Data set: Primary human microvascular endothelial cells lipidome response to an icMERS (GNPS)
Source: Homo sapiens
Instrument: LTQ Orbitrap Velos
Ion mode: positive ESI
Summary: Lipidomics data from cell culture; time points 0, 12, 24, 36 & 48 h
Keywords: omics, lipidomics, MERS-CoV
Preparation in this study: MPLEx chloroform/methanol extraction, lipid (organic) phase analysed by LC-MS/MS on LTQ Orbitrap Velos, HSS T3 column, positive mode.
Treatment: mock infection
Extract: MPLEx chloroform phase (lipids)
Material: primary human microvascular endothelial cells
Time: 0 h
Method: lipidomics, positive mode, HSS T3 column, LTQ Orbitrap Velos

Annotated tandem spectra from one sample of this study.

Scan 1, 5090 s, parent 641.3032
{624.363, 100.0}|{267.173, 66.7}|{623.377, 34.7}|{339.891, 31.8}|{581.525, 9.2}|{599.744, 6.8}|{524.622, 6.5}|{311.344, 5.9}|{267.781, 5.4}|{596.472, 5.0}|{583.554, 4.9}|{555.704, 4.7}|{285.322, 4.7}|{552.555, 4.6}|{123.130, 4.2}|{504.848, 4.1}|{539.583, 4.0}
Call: Unknown.

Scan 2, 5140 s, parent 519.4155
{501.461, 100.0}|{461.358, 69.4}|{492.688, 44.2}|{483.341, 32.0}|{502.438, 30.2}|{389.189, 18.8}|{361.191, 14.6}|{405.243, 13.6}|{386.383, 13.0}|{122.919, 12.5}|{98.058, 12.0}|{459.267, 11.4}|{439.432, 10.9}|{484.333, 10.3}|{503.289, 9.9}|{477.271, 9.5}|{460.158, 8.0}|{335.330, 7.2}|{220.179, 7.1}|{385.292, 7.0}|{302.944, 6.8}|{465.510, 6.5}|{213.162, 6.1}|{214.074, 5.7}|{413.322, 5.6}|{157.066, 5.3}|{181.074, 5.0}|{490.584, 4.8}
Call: No annotation.

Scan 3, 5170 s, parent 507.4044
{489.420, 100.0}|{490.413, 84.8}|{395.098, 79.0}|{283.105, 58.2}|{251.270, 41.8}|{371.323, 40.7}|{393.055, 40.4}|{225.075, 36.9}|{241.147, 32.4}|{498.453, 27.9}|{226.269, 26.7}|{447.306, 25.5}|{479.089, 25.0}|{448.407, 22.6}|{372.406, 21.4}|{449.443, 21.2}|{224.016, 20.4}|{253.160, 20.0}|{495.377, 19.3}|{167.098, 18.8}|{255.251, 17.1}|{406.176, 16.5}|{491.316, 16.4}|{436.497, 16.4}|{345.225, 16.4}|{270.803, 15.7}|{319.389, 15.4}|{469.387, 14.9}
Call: No annotation.

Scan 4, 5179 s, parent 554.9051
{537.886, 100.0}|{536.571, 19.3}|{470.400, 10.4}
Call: Unknown.

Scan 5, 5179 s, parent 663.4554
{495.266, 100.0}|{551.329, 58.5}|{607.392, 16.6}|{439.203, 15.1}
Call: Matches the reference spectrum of Tris(2,4-di-tert-butylphenyl)phosphate. Formula C42H63O4P, ion [M+H]+, structure CC(C)(C)c1ccc(OP(=O)(Oc2ccc(C(C)(C)C)cc2C(C)(C)C)Oc2ccc(C(C)(C)C)cc2C(C)(C)C)c(C(C)(C)C)c1.
Peak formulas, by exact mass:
- 439.203 C26H32O4P+
- 495.266 C30H40O4P+
- 551.329 C34H48O4P+
- 607.392 C38H56O4P+ (loss of C4H8)
